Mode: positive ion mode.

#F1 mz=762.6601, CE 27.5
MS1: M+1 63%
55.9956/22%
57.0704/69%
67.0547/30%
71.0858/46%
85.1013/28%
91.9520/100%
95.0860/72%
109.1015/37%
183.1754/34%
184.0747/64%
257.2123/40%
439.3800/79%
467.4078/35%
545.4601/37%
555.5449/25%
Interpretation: triacylglycerol; TG 44:3; C47H84O6; [M+NH4]+. RT 18.4 min.
Assigned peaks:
  545.4601 C35H61O4+
  467.4078 C29H55O4+
  439.3800 C27H51O4+
  257.2123 C15H29O3+
  183.1754 C12H23O+
  109.1015 C8H13+
  95.0860 C7H11+
  85.1013 C6H13+
  71.0858 C5H11+
  67.0547 C5H7+
  57.0704 C4H9+

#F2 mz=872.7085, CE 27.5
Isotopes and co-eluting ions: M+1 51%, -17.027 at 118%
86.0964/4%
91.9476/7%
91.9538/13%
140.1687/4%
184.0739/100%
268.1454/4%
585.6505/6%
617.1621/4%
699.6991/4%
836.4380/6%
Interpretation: Fragments are those of a phosphatidylcholine. Mass fits PC 42:1, C50H98NO8P, as [M+H]+. RT 18.4 min.
Assigned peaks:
  184.0739 C5H15NO4P+
  86.0964 C5H12N+

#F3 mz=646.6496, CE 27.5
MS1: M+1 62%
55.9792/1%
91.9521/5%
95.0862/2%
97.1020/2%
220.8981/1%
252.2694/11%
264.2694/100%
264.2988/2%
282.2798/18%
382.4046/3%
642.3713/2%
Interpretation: Head-group and chain ions give ceramide: Cer 18:1;O2/25:0, C43H85NO3, [M+H-H2O]+. RT 18.5 min.
Assigned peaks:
  282.2798 C18H36NO+
  264.2694 C18H34N+
  252.2694 C17H34N+

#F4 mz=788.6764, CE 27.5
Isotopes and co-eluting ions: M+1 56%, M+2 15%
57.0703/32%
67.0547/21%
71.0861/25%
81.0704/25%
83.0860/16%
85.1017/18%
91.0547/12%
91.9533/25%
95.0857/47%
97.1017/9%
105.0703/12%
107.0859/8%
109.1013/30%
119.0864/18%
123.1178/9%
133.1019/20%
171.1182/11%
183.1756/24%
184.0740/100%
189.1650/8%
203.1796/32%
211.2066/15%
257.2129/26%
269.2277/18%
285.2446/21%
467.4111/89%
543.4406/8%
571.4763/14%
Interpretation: [M+NH4]+ of TG 46:4, C49H86O6 (rule-based lipid annotation). RT 18.5 min.
Assigned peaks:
  571.4763 C37H63O4+
  543.4406 C35H59O4+
  467.4111 C29H55O4+
  285.2446 C17H33O3+
  269.2277 C20H29+
  257.2129 C15H29O3+
  211.2066 C14H27O+
  203.1796 C15H23+
  189.1650 C14H21+
  183.1756 C12H23O+
  171.1182 C13H15+
  133.1019 C10H13+
  123.1178 C9H15+
  119.0864 C9H11+
  109.1013 C8H13+
  107.0859 C8H11+
  105.0703 C8H9+
  97.1017 C7H13+
  95.0857 C7H11+
  91.0547 C7H7+
  85.1017 C6H13+
  83.0860 C6H11+
  81.0704 C6H9+
  71.0861 C5H11+
  67.0547 C5H7+
  57.0703 C4H9+

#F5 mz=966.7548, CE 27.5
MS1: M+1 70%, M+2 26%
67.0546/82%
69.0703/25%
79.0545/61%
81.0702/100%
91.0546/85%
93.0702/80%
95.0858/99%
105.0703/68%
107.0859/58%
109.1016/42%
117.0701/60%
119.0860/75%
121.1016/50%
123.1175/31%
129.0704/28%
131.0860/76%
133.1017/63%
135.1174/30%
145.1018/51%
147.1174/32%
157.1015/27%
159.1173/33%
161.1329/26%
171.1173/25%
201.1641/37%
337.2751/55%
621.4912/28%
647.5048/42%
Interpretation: Ion C63H100NO6+, likely [M+NH4]+ of C63H96O6; structure open. Likely class: Glycerolipids. RT 18.6 min.
Assigned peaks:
  647.5048 C43H67O4+
  621.4912 C41H65O4+
  337.2751 C21H37O3+
  201.1641 C15H21+
  171.1173 C13H15+
  161.1329 C12H17+
  159.1173 C12H15+
  157.1015 C12H13+
  147.1174 C11H15+
  145.1018 C11H13+
  135.1174 C10H15+
  133.1017 C10H13+
  131.0860 C10H11+
  129.0704 C10H9+
  123.1175 C9H15+
  121.1016 C9H13+
  119.0860 C9H11+
  117.0701 C9H9+
  109.1016 C8H13+
  107.0859 C8H11+
  105.0703 C8H9+
  95.0858 C7H11+
  93.0702 C7H9+
  91.0546 C7H7+
  81.0702 C6H9+
  79.0545 C6H7+
  69.0703 C5H9+
  67.0546 C5H7+

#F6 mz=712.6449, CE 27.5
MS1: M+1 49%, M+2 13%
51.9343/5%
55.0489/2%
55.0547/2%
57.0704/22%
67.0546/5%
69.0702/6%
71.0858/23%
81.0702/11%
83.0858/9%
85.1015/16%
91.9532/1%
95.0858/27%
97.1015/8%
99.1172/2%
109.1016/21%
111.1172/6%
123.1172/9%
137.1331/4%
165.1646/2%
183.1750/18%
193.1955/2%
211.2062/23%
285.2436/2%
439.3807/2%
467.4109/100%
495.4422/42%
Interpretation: Level 3: TG 40:0 | C43H82O6 | [M+NH4]+. RT 18.6 min.
Assigned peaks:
  495.4422 C31H59O4+
  467.4109 C29H55O4+
  211.2062 C14H27O+
  183.1750 C12H23O+
  137.1331 C10H17+
  123.1172 C9H15+
  111.1172 C8H15+
  109.1016 C8H13+
  97.1015 C7H13+
  95.0858 C7H11+
  85.1015 C6H13+
  83.0858 C6H11+
  81.0702 C6H9+
  71.0858 C5H11+
  69.0702 C5H9+
  67.0546 C5H7+
  57.0704 C4H9+

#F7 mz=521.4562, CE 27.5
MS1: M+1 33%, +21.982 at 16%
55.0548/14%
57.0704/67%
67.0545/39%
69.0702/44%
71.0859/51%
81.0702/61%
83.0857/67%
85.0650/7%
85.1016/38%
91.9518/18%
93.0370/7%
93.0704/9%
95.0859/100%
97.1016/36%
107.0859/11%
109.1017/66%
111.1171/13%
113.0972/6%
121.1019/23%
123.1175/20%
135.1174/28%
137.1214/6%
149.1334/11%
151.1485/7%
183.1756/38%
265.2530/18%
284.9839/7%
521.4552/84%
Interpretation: Ion C33H61O4+, likely [M+H-H2O]+ of C33H62O5; structure open. Likely class: Glycerolipids. RT 18.6 min.
Assigned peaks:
  521.4552 precursor
  265.2530 C18H33O+
  183.1756 C12H23O+
  151.1485 C11H19+
  149.1334 C11H17+
  135.1174 C10H15+
  123.1175 C9H15+
  121.1019 C9H13+
  113.0972 C7H13O+
  111.1171 C8H15+
  109.1017 C8H13+
  107.0859 C8H11+
  97.1016 C7H13+
  95.0859 C7H11+
  93.0704 C7H9+
  85.1016 C6H13+
  85.0650 C5H9O+
  83.0857 C6H11+
  81.0702 C6H9+
  71.0859 C5H11+
  69.0702 C5H9+
  67.0545 C5H7+
  57.0704 C4H9+
  55.0548 C4H7+

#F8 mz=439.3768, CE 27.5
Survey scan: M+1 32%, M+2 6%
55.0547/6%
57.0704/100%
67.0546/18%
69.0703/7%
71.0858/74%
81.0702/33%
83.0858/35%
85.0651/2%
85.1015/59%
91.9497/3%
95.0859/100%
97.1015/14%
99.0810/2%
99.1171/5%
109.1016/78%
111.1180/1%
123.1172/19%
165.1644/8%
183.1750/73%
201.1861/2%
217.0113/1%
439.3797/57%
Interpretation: Ion C27H51O4+, likely [M+H-H2O]+ of C27H52O5; structure open. Likely class: Glycerolipids. RT 18.6 min.
Assigned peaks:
  439.3797 precursor
  183.1750 C12H23O+
  165.1644 C12H21+
  123.1172 C9H15+
  109.1016 C8H13+
  99.1171 C7H15+
  97.1015 C7H13+
  95.0859 C7H11+
  85.1015 C6H13+
  83.0858 C6H11+
  81.0702 C6H9+
  71.0858 C5H11+
  69.0703 C5H9+
  67.0546 C5H7+
  57.0704 C4H9+
  55.0547 C4H7+

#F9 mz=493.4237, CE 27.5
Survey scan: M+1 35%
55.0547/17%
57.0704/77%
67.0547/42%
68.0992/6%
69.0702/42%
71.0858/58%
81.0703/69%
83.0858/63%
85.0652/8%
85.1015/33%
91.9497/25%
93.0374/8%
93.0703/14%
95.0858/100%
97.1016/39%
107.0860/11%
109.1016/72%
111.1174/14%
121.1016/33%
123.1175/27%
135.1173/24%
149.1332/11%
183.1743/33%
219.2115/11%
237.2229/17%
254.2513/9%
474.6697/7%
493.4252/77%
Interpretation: Best ion formula, uncertain: C31H57O4+. RT 18.6 min.
Assigned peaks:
  493.4252 precursor
  237.2229 C16H29O+
  219.2115 C16H27+
  183.1743 C12H23O+
  149.1332 C11H17+
  135.1173 C10H15+
  123.1175 C9H15+
  121.1016 C9H13+
  111.1174 C8H15+
  109.1016 C8H13+
  107.0860 C8H11+
  97.1016 C7H13+
  95.0858 C7H11+
  93.0703 C7H9+
  85.1015 C6H13+
  85.0652 C5H9O+
  83.0858 C6H11+
  81.0703 C6H9+
  71.0858 C5H11+
  69.0702 C5H9+
  67.0547 C5H7+
  57.0704 C4H9+
  55.0547 C4H7+

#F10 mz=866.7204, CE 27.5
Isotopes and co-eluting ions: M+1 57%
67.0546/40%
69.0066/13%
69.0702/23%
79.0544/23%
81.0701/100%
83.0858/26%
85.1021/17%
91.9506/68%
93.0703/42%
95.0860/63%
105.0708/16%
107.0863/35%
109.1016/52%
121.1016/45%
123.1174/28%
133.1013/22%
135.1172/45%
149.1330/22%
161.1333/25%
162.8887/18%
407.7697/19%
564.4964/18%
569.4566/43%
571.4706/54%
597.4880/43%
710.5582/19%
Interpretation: triacylglycerol; TG 52:7; C55H92O6; [M+NH4]+. RT 18.6 min.
Assigned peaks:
  597.4880 C39H65O4+
  571.4706 C37H63O4+
  569.4566 C37H61O4+
  564.4964 C35H66NO4+
  161.1333 C12H17+
  149.1330 C11H17+
  135.1172 C10H15+
  133.1013 C10H13+
  123.1174 C9H15+
  121.1016 C9H13+
  109.1016 C8H13+
  107.0863 C8H11+
  105.0708 C8H9+
  95.0860 C7H11+
  93.0703 C7H9+
  85.1021 C6H13+
  83.0858 C6H11+
  81.0701 C6H9+
  79.0544 C6H7+
  69.0702 C5H9+
  67.0546 C5H7+

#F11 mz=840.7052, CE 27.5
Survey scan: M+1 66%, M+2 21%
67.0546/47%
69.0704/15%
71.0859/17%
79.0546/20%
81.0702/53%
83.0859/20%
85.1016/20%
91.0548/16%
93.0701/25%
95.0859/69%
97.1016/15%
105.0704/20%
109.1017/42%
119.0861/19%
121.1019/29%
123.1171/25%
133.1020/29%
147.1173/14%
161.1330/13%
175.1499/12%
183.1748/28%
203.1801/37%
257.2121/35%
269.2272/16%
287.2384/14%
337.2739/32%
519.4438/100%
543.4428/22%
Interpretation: Level 3: TG 50:6 | C53H90O6 | [M+NH4]+. RT 18.7 min.
Assigned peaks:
  543.4428 C35H59O4+
  519.4438 C33H59O4+
  337.2739 C21H37O3+
  287.2384 C20H31O+
  269.2272 C20H29+
  257.2121 C15H29O3+
  203.1801 C15H23+
  183.1748 C12H23O+
  175.1499 C13H19+
  161.1330 C12H17+
  147.1173 C11H15+
  133.1020 C10H13+
  123.1171 C9H15+
  121.1019 C9H13+
  119.0861 C9H11+
  109.1017 C8H13+
  105.0704 C8H9+
  97.1016 C7H13+
  95.0859 C7H11+
  93.0701 C7H9+
  91.0548 C7H7+
  85.1016 C6H13+
  83.0859 C6H11+
  81.0702 C6H9+
  79.0546 C6H7+
  71.0859 C5H11+
  69.0704 C5H9+
  67.0546 C5H7+

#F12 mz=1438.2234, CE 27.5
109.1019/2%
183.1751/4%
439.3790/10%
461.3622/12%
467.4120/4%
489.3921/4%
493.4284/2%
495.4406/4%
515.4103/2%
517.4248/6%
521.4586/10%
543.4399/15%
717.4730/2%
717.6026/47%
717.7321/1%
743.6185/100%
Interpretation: No confident match or formula. RT 18.7 min.

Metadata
Acquired on: Thermo Q Exactive Orbitrap
Sample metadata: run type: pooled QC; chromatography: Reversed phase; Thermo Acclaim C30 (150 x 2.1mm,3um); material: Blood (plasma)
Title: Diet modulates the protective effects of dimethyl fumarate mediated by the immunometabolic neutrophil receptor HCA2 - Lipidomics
